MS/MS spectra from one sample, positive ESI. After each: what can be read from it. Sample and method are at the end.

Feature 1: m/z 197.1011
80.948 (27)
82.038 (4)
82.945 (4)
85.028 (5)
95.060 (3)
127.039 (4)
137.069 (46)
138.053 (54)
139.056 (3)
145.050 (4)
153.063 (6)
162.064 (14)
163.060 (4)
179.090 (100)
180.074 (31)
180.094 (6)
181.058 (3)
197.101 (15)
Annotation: Fragment formulas: 179.090 C6H12N4NaO+, 138.053 C5H9NNaO2+, 137.069 C5H10N2NaO+. Ion C6H14N4NaO2+, likely [M+Na]+ of C6H14N4O2; structure open. Class: Carboxylic acids and derivatives. Confidence 0.98. Eluted at 0.2 min.
Ranked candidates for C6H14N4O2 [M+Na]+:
- Arginine, NC(N)=NCCCC(N)C(=O)O (0.28)
- none of these (0.72)

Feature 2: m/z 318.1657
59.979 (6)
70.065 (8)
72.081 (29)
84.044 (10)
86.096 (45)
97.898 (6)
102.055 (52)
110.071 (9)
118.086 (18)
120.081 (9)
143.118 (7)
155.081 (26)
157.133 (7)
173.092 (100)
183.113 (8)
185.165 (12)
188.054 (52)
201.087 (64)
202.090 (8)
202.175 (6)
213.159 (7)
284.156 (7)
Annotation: Fragment formulas: 201.087 C8H13N2O4+, 173.092 C7H13N2O3+. Ion C13H24N3O6+, likely [M+H]+ of C13H23N3O6; structure open. Confidence 0.96. Eluted at 0.5 min.
Ranked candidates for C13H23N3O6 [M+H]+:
- Ala-Glu-Val, CC(N)C(=O)NC(CCC(=O)O)C(=O)NC(C(=O)O)C(C)C (0.32)
- none of these (0.68)

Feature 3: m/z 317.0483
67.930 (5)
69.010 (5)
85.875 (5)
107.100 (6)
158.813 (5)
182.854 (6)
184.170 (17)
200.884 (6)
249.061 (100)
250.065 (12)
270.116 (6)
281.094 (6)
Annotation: No annotation. Eluted at 1.1 min.

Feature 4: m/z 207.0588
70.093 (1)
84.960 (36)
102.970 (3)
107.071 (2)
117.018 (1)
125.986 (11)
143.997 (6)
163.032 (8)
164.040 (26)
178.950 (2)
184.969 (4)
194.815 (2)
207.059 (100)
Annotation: No confident match or formula. Eluted at 2.0 min.

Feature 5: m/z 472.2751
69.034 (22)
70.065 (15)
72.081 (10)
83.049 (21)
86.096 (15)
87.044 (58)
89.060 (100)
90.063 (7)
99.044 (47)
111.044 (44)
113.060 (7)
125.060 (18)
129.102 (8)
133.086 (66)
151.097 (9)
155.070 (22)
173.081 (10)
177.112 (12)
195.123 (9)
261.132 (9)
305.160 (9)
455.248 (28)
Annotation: Peaks explained: 133.086 C6H13O3+, 89.060 C4H9O2+, 87.044 C4H7O2+. The ion is C20H42NO11+. Confidence 0.97. Eluted at 2.5 min.

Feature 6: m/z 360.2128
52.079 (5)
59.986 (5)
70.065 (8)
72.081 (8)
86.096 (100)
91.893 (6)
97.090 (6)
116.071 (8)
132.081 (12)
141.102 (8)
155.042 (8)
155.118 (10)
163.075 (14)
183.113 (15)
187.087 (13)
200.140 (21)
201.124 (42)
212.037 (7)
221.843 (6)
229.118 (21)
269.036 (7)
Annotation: Main product ions: 229.118 C10H17N2O4+, 201.124 C9H17N2O3+, 200.140 C9H18N3O2+, 183.113 C9H15N2O2+, 163.075 C10H11O2+, 86.096 C5H12N+. Ion C16H30N3O6+, likely [M+H]+ of C16H29N3O6; structure open. Confidence 0.92. Eluted at 2.6 min.
Ranked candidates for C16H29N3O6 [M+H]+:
- Leu-Asp-Ile, CCC(C)C(NC(=O)C(CC(=O)O)NC(=O)C(N)CC(C)C)C(=O)O (0.10)
- Ile-Asp-Ile, CCC(C)C(N)C(=O)NC(CC(=O)O)C(=O)NC(C(=O)O)C(C)CC (0.08)
- Leu-Asp-Leu, CC(C)CC(N)C(=O)NC(CC(=O)O)C(=O)NC(CC(C)C)C(=O)O (0.06)
- Ile-Asp-Leu, CCC(C)C(N)C(=O)NC(CC(=O)O)C(=O)NC(CC(C)C)C(=O)O (0.04)
- none of these (0.72)

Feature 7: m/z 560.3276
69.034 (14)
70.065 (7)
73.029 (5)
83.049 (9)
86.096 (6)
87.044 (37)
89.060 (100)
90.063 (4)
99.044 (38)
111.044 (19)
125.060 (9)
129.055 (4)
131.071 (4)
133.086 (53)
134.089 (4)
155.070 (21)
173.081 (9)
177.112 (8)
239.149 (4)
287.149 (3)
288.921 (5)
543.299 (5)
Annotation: Ion C24H50NO13+, likely [M+NH4]+ of C24H46O13; structure open. Confidence 0.98. Eluted at 2.6 min.

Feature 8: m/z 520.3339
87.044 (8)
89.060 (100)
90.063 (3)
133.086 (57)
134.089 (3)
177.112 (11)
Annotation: Main product ions: 133.086 C6H13O3+, 89.060 C4H9O2+. undecaethylene glycol, C22H46O12, [M+NH4]+, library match (level 2). SMILES OCCOCCOCCOCCOCCOCCOCCOCCOCCOCCOCCO Isomers are not excluded. (Organic oxygen compounds > Organooxygen compounds). Eluted at 2.7 min.

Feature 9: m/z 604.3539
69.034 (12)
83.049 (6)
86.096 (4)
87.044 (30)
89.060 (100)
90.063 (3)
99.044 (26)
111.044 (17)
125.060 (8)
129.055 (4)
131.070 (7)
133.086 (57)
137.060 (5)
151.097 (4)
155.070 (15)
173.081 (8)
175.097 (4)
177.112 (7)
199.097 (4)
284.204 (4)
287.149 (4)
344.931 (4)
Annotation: Peaks explained: 133.086 C6H13O3+, 89.060 C4H9O2+. Ion C26H54NO14+, likely [M+NH4]+ of C26H50O14; structure open. Confidence 0.94. Eluted at 2.7 min.

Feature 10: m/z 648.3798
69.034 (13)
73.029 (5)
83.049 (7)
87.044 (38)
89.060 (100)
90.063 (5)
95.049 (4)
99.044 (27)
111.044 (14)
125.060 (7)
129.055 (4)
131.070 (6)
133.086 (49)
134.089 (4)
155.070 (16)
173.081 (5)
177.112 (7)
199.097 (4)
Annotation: Assigned ions: 133.086 C6H13O3+, 89.060 C4H9O2+, 87.044 C4H7O2+. Ion C28H58NO15+, likely [M+NH4]+ of C28H54O15; structure open. Confidence 0.95. Eluted at 2.8 min.
Ranked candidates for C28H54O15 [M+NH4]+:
- OCCOCCOCCOCCOCCOCCOC1COC2C(OCCOCCOCCOCCOCCO)COC12 (in silico) (0.14)
- none of these (0.86)

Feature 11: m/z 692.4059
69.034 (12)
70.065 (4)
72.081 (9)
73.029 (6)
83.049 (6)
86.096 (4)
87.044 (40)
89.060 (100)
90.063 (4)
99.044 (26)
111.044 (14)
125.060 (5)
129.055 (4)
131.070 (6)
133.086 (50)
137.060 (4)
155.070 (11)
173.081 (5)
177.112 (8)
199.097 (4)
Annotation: Peaks explained: 133.086 C6H13O3+, 99.044 C5H7O2+, 89.060 C4H9O2+, 87.044 C4H7O2+. Ion C30H62NO16+, likely [M+NH4]+ of C30H58O16; structure open. Confidence 0.95. Eluted at 2.8 min.

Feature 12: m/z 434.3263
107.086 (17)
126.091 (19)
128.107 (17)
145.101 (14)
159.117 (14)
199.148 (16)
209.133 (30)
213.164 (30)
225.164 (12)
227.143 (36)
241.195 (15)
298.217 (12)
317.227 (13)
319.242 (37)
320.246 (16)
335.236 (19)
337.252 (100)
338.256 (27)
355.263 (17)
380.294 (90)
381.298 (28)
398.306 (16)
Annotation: Main product ions: 380.294 C26H38NO+, 337.252 C24H33O+, 319.242 C24H31+, 227.143 C16H19O+, 213.164 C16H21+, 209.133 C16H17+. The ion is C26H44NO4+. Class: Steroids and steroid derivatives. Confidence 0.93. Eluted at 3.6 min.

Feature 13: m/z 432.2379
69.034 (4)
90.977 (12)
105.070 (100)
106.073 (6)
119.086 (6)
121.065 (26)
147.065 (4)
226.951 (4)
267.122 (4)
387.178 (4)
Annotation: Assigned ions: 267.122 C14H19O5+, 121.065 C8H9O+, 119.086 C9H11+, 105.070 C8H9+. Ion C24H34NO6+, likely [M+NH4]+ of C24H30O6; structure open. Confidence 0.96. Eluted at 4.4 min.

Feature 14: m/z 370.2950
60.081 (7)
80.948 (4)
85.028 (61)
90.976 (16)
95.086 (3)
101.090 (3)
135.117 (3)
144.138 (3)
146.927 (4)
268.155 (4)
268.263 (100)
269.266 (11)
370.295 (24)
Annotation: Fragment formulas: 268.263 C17H34NO+, 85.028 C4H5O2+. The ion is C21H40NO4+. Class: Fatty Acyls. Confidence 0.99. Eluted at 4.7 min.

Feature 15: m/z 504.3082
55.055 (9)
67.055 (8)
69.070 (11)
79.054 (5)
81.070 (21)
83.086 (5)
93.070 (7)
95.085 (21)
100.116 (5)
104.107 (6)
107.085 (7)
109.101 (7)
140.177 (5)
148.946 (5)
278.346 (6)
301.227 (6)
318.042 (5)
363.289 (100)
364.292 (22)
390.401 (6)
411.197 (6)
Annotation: Main product ions: 363.289 C23H39O3+, 95.085 C7H11+, 81.070 C6H9+. Level 3: LPE 20:3 | C25H46NO7P | [M+H]+. The chain is known only by its carbons and double bonds. Eluted at 5.2 min.

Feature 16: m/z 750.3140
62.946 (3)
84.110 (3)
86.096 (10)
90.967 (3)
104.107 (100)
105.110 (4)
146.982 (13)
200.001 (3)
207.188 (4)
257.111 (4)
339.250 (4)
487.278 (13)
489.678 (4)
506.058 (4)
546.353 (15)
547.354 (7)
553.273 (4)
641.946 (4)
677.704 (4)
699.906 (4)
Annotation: Fragment formulas: 547.354 C35H43N6+, 506.058 C23H11ClF2N7O3+, 104.107 C5H14NO+, 86.096 C5H12N+. Formula C39H43ClF3N7O3 ([M+H]+), rings plus double bonds: 20. No structure assigned. Eluted at 5.8 min.

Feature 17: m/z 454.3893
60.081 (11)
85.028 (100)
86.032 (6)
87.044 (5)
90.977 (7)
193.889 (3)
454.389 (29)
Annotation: Fragment formulas: 87.044 C4H7O2+, 85.028 C4H5O2+, 60.081 C3H10N+. The ion is C27H52NO4+. Class: Fatty Acyls. Confidence 1.00. Eluted at 5.9 min.

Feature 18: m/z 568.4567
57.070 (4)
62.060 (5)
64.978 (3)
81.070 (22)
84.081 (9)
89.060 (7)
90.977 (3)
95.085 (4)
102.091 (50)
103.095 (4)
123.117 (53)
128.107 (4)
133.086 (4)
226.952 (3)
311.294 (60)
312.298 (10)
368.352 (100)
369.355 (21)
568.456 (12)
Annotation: Main product ions: 368.352 C23H46NO2+, 311.294 C20H39O2+. Ion C33H62NO6+, likely [M+H]+ of C33H61NO6; structure open. Class: Fatty Acyls. Confidence 0.95. Eluted at 6.1 min.
Ranked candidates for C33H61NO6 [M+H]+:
- CCCCCCCCCCCCCCCCCC(=O)OCCN1C(C)(C)CC(OC(=O)CCC(=O)O)CC1(C)C (in silico) (0.22)
- none of these (0.78)

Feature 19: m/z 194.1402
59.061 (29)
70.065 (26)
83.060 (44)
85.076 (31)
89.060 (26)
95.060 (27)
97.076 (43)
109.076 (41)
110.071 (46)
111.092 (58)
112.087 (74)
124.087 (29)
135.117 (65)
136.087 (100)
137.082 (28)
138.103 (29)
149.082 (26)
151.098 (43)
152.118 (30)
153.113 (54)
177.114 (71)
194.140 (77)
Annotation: Fragments: 136.087 C7H10N3+, 112.087 C5H10N3+, 111.092 C6H11N2+. Tentative composition C9H16N5+. Confidence 0.57. Eluted at 7.9 min.

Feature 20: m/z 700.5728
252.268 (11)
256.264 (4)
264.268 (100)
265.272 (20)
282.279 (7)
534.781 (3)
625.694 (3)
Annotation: HexCer 18:1;O2/16:0, C40H77NO8, [M+H]+; hexosylceramide by its class-specific fragments. Double-bond positions are not determined. Eluted at 8.1 min.

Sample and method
Species: Mus sp.
Instrument: Q Exactive
Material: small intestine lumen contents
Study: Mice GI lumen contents
Tags: Metabolomics, Mice, Mice GI contents
Repository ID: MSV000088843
